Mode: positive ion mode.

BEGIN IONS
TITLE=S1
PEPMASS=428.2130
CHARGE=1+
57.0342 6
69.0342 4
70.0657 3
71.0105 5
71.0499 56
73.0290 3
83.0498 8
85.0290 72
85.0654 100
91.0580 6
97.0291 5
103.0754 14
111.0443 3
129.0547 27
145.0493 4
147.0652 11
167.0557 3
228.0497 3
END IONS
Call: C17H34NO11+; most likely C17H30O11 as [M+NH4]+. No structure assigned. Confidence 0.95. CE 27.5.
Fragment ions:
  147.0652 C6H11O4+
  145.0493 C6H9O4+
  129.0547 C6H9O3+
  103.0754 C5H11O2+
  97.0291 C5H5O2+
  85.0654 C5H9O+
  85.0290 C4H5O2+
  83.0498 C5H7O+
  71.0499 C4H7O+
  57.0342 C3H5O+

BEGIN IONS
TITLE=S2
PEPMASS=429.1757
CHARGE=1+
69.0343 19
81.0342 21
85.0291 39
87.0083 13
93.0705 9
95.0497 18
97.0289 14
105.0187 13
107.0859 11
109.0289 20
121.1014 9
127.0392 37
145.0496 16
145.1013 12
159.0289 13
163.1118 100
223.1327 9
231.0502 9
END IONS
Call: C20H29O10+; most likely C20H28O10 as [M+H]+. No structure assigned. Confidence 0.93. CE 27.5.
Fragment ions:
  231.0502 C9H11O7+
  223.1327 C13H19O3+
  163.1118 C11H15O+
  159.0289 C6H7O5+
  145.1013 C11H13+
  145.0496 C6H9O4+
  127.0392 C6H7O3+
  121.1014 C9H13+
  109.0289 C6H5O2+
  107.0859 C8H11+
  105.0187 C3H5O4+
  97.0289 C5H5O2+
  95.0497 C6H7O+
  93.0705 C7H9+
  87.0083 C3H3O3+
  85.0291 C4H5O2+
  81.0342 C5H5O+
  69.0343 C4H5O+

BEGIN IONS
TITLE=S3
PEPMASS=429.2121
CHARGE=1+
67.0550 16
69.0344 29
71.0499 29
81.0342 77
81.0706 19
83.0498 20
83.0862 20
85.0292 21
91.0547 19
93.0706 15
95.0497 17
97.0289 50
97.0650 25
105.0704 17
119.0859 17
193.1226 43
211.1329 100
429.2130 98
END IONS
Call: Composition C21H33O9+; not identified further. Confidence 0.99. CE 27.5.
Fragment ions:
  429.2130 C21H33O9+ precursor
  211.1329 C12H19O3+
  193.1226 C12H17O2+
  119.0859 C9H11+
  105.0704 C8H9+
  97.0650 C6H9O+
  97.0289 C5H5O2+
  95.0497 C6H7O+
  93.0706 C7H9+
  91.0547 C7H7+
  85.0292 C4H5O2+
  83.0862 C6H11+
  83.0498 C5H7O+
  81.0706 C6H9+
  81.0342 C5H5O+
  71.0499 C4H7O+
  69.0344 C4H5O+
  67.0550 C5H7+

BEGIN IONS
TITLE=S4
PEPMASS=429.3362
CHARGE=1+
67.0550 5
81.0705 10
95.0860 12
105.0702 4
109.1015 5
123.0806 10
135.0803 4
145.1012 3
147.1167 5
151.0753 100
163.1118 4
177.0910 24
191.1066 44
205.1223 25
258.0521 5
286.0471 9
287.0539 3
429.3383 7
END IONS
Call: Composition C28H45O3+; not identified further. Likely class: Prenol lipids. Confidence 0.99. CE 27.5.
Fragment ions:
  429.3383 C28H45O3+ precursor
  205.1223 C13H17O2+
  191.1066 C12H15O2+
  177.0910 C11H13O2+
  163.1118 C11H15O+
  151.0753 C9H11O2+
  147.1167 C11H15+
  135.0803 C9H11O+
  123.0806 C8H11O+
  109.1015 C8H13+
  95.0860 C7H11+
  81.0705 C6H9+
  67.0550 C5H7+
Chance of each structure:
  13'-Carboxy-gamma-tocopherol, Cc1c(O)cc2c(c1C)OC(C)(CCCC(C)CCCC(C)CCCC(C)C(=O)O)CC2 as [M+H-H2O]+: 0.14
  CC(C)=CCCC(C)=CCCC(C)=CCCC(C)(O)CCc1cc(O)c(C)c(C)c1O as [M+H]+: 0.05
  CC(C)=CCCC(C)=CCCC(C)=CCCC(C)(O)CCc1c(C)c(O)cc(C)c1O as [M+H]+: 0.04
  not listed: 0.77

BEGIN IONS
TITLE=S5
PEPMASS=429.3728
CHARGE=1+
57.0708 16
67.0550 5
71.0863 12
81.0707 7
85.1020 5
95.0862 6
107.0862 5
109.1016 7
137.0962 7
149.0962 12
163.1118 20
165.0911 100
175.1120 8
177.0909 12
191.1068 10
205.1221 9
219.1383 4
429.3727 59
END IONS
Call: Composition C29H49O2+; not identified further. Likely class: Prenol lipids. Confidence 0.99. CE 27.5.
Fragment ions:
  429.3727 C29H49O2+ precursor
  205.1221 C13H17O2+
  191.1068 C12H15O2+
  177.0909 C11H13O2+
  175.1120 C12H15O+
  165.0911 C10H13O2+
  163.1118 C11H15O+
  149.0962 C10H13O+
  137.0962 C9H13O+
  109.1016 C8H13+
  107.0862 C8H11+
  95.0862 C7H11+
  85.1020 C6H13+
  81.0707 C6H9+
  71.0863 C5H11+
  67.0550 C5H7+
  57.0708 C4H9+
Chance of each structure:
  Cc1c(C)c2c(c(C)c1O)C=CC(C)(CCCC(C)CCCC(C)CCCC(C)C)O2 as [M+H]+: 0.12
  Tocopherylquinone, CC1=C(C)C(=O)C(CCC(C)(O)CCCC(C)CCCC(C)CCCC(C)C)=C(C)C1=O as [M+H-H2O]+: 0.09
  Cc1c(C)c2c(c(C)c1O)CCC(C)(CCCC(C)CCCC(C)CCCC(C)(C)O)O2 as [M+H-H2O]+: 0.04
  13-hydroxy-alpha-tocopherol, Cc1c(C)c2c(c(C)c1O)CCC(C)(CCCC(C)CCCC(C)CCCC(C)CO)O2 as [M+H-H2O]+: 0.03
  not listed: 0.72

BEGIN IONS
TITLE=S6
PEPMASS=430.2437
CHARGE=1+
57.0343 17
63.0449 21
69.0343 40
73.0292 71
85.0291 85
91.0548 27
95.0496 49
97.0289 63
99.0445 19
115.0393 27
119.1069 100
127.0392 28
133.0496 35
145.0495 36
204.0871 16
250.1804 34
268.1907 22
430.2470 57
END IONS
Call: Tentative composition C21H36NO8+. Confidence 0.76. CE 27.5.
Fragment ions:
  430.2470 C21H36NO8+ precursor
  268.1907 C15H26NO3+
  250.1804 C15H24NO2+
  204.0871 C8H14NO5+
  145.0495 C6H9O4+
  133.0496 C5H9O4+
  127.0392 C6H7O3+
  119.1069 C6H15O2+
  115.0393 C5H7O3+
  99.0445 C5H7O2+
  97.0289 C5H5O2+
  95.0496 C6H7O+
  91.0548 C7H7+
  85.0291 C4H5O2+
  73.0292 C3H5O2+
  69.0343 C4H5O+
  63.0449 C2H7O2+
  57.0343 C3H5O+

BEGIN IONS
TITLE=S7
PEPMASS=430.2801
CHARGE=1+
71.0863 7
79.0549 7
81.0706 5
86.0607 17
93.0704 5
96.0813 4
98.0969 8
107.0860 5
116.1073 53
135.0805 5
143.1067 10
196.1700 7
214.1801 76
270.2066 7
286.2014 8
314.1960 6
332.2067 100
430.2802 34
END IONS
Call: Tentative composition C22H40NO7+. Confidence 0.80. CE 27.5.
Fragment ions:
  430.2802 C22H40NO7+ precursor
  332.2067 C16H30NO6+
  314.1960 C16H28NO5+
  286.2014 C15H28NO4+
  270.2066 C15H28NO3+
  214.1801 C12H24NO2+
  196.1700 C12H22NO+
  143.1067 C8H15O2+
  135.0805 C9H11O+
  116.1073 C6H14NO+
  107.0860 C8H11+
  98.0969 C6H12N+
  96.0813 C6H10N+
  93.0704 C7H9+
  86.0607 C4H8NO+
  81.0706 C6H9+
  79.0549 C6H7+
  71.0863 C5H11+

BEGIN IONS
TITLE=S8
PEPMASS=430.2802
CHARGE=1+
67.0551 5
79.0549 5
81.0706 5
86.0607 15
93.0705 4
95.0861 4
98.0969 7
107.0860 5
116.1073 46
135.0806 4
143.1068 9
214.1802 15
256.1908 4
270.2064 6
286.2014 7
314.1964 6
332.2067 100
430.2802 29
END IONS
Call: Tentative composition C22H40NO7+. Confidence 0.80. CE 27.5.
Fragment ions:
  430.2802 C22H40NO7+ precursor
  332.2067 C16H30NO6+
  314.1964 C16H28NO5+
  286.2014 C15H28NO4+
  270.2064 C15H28NO3+
  214.1802 C12H24NO2+
  143.1068 C8H15O2+
  135.0806 C9H11O+
  116.1073 C6H14NO+
  107.0860 C8H11+
  98.0969 C6H12N+
  95.0861 C7H11+
  93.0705 C7H9+
  86.0607 C4H8NO+
  81.0706 C6H9+
  79.0549 C6H7+
  67.0551 C5H7+

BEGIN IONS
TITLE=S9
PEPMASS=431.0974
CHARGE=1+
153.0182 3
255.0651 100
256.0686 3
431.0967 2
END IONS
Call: Composition C21H19O10+; not identified further. Confidence 0.99. CE 27.5.
Fragment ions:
  431.0967 C21H19O10+ precursor
  255.0651 C15H11O4+

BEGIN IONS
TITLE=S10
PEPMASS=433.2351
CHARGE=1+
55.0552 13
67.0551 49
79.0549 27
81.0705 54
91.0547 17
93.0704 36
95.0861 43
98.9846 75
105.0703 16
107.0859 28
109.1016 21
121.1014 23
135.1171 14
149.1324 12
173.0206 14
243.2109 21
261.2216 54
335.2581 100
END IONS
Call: C21H38O7P+; most likely C21H37O7P as [M+H]+. No structure assigned. Likely class: Glycerophospholipids. Confidence 0.92. CE 27.5.
Fragment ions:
  335.2581 C21H35O3+
  261.2216 C18H29O+
  243.2109 C18H27+
  173.0206 C3H10O6P+
  149.1324 C11H17+
  135.1171 C10H15+
  121.1014 C9H13+
  109.1016 C8H13+
  107.0859 C8H11+
  105.0703 C8H9+
  98.9846 H4O4P+
  95.0861 C7H11+
  93.0704 C7H9+
  91.0547 C7H7+
  81.0705 C6H9+
  79.0549 C6H7+
  67.0551 C5H7+
  55.0552 C4H7+

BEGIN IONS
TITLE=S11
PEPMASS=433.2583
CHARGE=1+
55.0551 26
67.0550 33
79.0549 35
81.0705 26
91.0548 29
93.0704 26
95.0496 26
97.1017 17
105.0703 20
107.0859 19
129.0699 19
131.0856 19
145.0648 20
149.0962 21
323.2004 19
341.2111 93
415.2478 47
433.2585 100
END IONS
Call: Composition C25H37O6+; not identified further. Confidence 1.00. CE 27.5.
Fragment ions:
  433.2585 C25H37O6+ precursor
  415.2478 C25H35O5+
  341.2111 C22H29O3+
  323.2004 C22H27O2+
  149.0962 C10H13O+
  145.0648 C10H9O+
  131.0856 C10H11+
  129.0699 C10H9+
  107.0859 C8H11+
  105.0703 C8H9+
  97.1017 C7H13+
  95.0496 C6H7O+
  93.0704 C7H9+
  91.0548 C7H7+
  81.0705 C6H9+
  79.0549 C6H7+
  67.0550 C5H7+
  55.0551 C4H7+

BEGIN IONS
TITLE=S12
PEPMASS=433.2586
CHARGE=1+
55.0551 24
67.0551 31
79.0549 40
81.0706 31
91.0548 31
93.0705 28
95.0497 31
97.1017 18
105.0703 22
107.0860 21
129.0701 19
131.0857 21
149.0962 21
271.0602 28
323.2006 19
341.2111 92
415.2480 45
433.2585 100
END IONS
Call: Composition C25H37O6+; not identified further. Confidence 1.00. CE 27.5.
Fragment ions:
  433.2585 C25H37O6+ precursor
  415.2480 C25H35O5+
  341.2111 C22H29O3+
  323.2006 C22H27O2+
  149.0962 C10H13O+
  131.0857 C10H11+
  129.0701 C10H9+
  107.0860 C8H11+
  105.0703 C8H9+
  97.1017 C7H13+
  95.0497 C6H7O+
  93.0705 C7H9+
  91.0548 C7H7+
  81.0706 C6H9+
  79.0549 C6H7+
  67.0551 C5H7+
  55.0551 C4H7+

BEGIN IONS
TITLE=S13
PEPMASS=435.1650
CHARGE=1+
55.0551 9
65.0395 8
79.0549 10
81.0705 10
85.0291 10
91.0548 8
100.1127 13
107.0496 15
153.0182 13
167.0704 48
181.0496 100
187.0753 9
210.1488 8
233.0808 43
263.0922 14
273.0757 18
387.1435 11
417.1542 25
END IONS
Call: C22H27O9+; most likely C22H26O9 as [M+H]+. No structure assigned. Likely class: Furanoid lignans. Confidence 0.95. CE 27.5.
Fragment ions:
  417.1542 C22H25O8+
  387.1435 C21H23O7+
  273.0757 C15H13O5+
  263.0922 C14H15O5+
  233.0808 C13H13O4+
  187.0753 C12H11O2+
  181.0496 C9H9O4+
  167.0704 C9H11O3+
  153.0182 C7H5O4+
  107.0496 C7H7O+
  91.0548 C7H7+
  85.0291 C4H5O2+
  81.0705 C6H9+
  79.0549 C6H7+
  65.0395 C5H5+
  55.0551 C4H7+
Chance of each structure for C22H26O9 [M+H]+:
  Ciwujiatone, COc1cc(C(=O)C2COC(c3cc(OC)c(O)c(OC)c3)C2CO)cc(OC)c1O: 0.45
  not listed: 0.55

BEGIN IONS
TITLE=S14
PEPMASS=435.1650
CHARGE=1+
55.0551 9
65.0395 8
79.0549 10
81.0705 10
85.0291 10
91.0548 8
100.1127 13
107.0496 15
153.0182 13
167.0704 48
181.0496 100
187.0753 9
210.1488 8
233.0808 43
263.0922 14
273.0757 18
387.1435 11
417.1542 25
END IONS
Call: C22H27O9+; most likely C22H26O9 as [M+H]+. No structure assigned. Likely class: Furanoid lignans. Confidence 0.95. CE 27.5.
Fragment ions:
  417.1542 C22H25O8+
  387.1435 C21H23O7+
  273.0757 C15H13O5+
  263.0922 C14H15O5+
  233.0808 C13H13O4+
  187.0753 C12H11O2+
  181.0496 C9H9O4+
  167.0704 C9H11O3+
  153.0182 C7H5O4+
  107.0496 C7H7O+
  91.0548 C7H7+
  85.0291 C4H5O2+
  81.0705 C6H9+
  79.0549 C6H7+
  65.0395 C5H5+
  55.0551 C4H7+
Chance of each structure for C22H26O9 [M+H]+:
  Ciwujiatone, COc1cc(C(=O)C2COC(c3cc(OC)c(O)c(OC)c3)C2CO)cc(OC)c1O: 0.45
  not listed: 0.55

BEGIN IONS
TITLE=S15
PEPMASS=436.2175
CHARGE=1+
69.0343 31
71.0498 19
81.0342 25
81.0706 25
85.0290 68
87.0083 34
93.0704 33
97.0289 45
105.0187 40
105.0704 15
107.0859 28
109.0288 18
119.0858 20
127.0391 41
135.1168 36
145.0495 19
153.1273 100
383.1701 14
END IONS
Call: C19H34NO10+; most likely C19H30O10 as [M+NH4]+. No structure assigned. Confidence 0.97. CE 27.5.
Fragment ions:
  383.1701 C19H27O8+
  153.1273 C10H17O+
  145.0495 C6H9O4+
  135.1168 C10H15+
  127.0391 C6H7O3+
  119.0858 C9H11+
  109.0288 C6H5O2+
  107.0859 C8H11+
  105.0704 C8H9+
  105.0187 C3H5O4+
  97.0289 C5H5O2+
  93.0704 C7H9+
  87.0083 C3H3O3+
  85.0290 C4H5O2+
  81.0706 C6H9+
  81.0342 C5H5O+
  71.0498 C4H7O+
  69.0343 C4H5O+

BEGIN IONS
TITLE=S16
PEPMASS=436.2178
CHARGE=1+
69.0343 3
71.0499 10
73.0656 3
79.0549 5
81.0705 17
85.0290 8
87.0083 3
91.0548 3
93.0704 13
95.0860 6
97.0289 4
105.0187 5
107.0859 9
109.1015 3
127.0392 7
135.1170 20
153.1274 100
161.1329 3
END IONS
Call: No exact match. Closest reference: 2-(hydroxymethyl)-6-(6-hydroxy-6-methyl-3-propan-2-ylcyclohex-3-en-1-yl)oxyoxane-3,4,5-triol, CC(C)C1=CCC(C)(O)C(OC2OC(CO)C(O)C(O)C2O)C1 ([M+NH4]+ 350.2173), shifted by +86.0004 (+C3H2O3). That gives C19H30O10 ([M+NH4]+). Probably a malonyl group added; the site is not known. The link is tentative. CE 27.5.
Fragment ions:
  153.1274 C10H17O+
  135.1170 C10H15+
  127.0392 C6H7O3+
  109.1015 C8H13+
  107.0859 C8H11+
  97.0289 C5H5O2+
  95.0860 C7H11+
  93.0704 C7H9+
  91.0548 C7H7+
  85.0290 C4H5O2+
  81.0705 C6H9+
  79.0549 C6H7+
  69.0343 C4H5O+

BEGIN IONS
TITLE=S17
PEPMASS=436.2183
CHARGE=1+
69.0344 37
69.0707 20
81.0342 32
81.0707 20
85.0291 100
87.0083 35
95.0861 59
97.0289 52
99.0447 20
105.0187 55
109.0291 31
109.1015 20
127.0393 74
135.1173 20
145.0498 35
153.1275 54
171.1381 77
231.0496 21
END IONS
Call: C19H34NO10+; most likely C19H30O10 as [M+NH4]+. No structure assigned. Confidence 0.98. CE 27.5.
Fragment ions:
  231.0496 C9H11O7+
  171.1381 C10H19O2+
  153.1275 C10H17O+
  145.0498 C6H9O4+
  135.1173 C10H15+
  127.0393 C6H7O3+
  109.1015 C8H13+
  109.0291 C6H5O2+
  105.0187 C3H5O4+
  99.0447 C5H7O2+
  97.0289 C5H5O2+
  95.0861 C7H11+
  87.0083 C3H3O3+
  85.0291 C4H5O2+
  81.0707 C6H9+
  81.0342 C5H5O+
  69.0707 C5H9+
  69.0344 C4H5O+
Chance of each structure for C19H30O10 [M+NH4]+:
  CC(C)C1=C(OC2OC(COC(=O)CC(=O)O)C(O)C(O)C2O)CC(C)(O)CC1: 0.08
  CC(C)C1=CC(OC2OC(COC(=O)CC(=O)O)C(O)C(O)C2O)C(C)(O)CC1: 0.07
  not listed: 0.85

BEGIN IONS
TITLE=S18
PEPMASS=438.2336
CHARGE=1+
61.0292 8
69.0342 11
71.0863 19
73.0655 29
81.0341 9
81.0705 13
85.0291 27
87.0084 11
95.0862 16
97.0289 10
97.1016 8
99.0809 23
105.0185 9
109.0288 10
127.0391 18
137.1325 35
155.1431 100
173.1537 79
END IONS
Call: C19H36NO10+; most likely C19H32O10 as [M+NH4]+. No structure assigned. Confidence 0.97. CE 27.5.
Fragment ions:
  173.1537 C10H21O2+
  155.1431 C10H19O+
  137.1325 C10H17+
  127.0391 C6H7O3+
  109.0288 C6H5O2+
  105.0185 C3H5O4+
  99.0809 C6H11O+
  97.1016 C7H13+
  97.0289 C5H5O2+
  95.0862 C7H11+
  87.0084 C3H3O3+
  85.0291 C4H5O2+
  81.0705 C6H9+
  81.0341 C5H5O+
  73.0655 C4H9O+
  71.0863 C5H11+
  69.0342 C4H5O+
  61.0292 C2H5O2+

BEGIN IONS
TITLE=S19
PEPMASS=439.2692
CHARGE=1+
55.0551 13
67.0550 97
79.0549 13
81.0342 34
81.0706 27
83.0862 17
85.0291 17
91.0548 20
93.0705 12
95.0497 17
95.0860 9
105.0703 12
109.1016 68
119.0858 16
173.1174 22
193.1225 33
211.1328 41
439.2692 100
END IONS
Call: C24H39O7+; most likely C24H38O7 as [M+H]+. No structure assigned. Confidence 0.75. CE 27.5.
Fragment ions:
  439.2692 C24H39O7+ precursor
  211.1328 C12H19O3+
  193.1225 C12H17O2+
  173.1174 C9H17O3+
  119.0858 C9H11+
  109.1016 C8H13+
  105.0703 C8H9+
  95.0860 C7H11+
  95.0497 C6H7O+
  93.0705 C7H9+
  91.0548 C7H7+
  85.0291 C4H5O2+
  83.0862 C6H11+
  81.0706 C6H9+
  81.0342 C5H5O+
  79.0549 C6H7+
  67.0550 C5H7+
  55.0551 C4H7+

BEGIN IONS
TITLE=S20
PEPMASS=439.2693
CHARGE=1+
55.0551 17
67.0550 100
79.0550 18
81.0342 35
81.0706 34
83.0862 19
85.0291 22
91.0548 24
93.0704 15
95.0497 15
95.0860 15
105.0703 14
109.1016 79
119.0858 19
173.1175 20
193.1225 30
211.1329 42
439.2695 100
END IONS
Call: C24H39O7+; most likely C24H38O7 as [M+H]+. No structure assigned. Confidence 0.75. CE 27.5.
Fragment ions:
  439.2695 C24H39O7+ precursor
  211.1329 C12H19O3+
  193.1225 C12H17O2+
  173.1175 C9H17O3+
  119.0858 C9H11+
  109.1016 C8H13+
  105.0703 C8H9+
  95.0860 C7H11+
  95.0497 C6H7O+
  93.0704 C7H9+
  91.0548 C7H7+
  85.0291 C4H5O2+
  83.0862 C6H11+
  81.0706 C6H9+
  81.0342 C5H5O+
  79.0550 C6H7+
  67.0550 C5H7+
  55.0551 C4H7+

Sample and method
Organism listed for the study: Causonis japonica
Acquired on: Q Exactive
Study: Reference metabolome of Causonis japonica, several tissues, redundant spectra removed
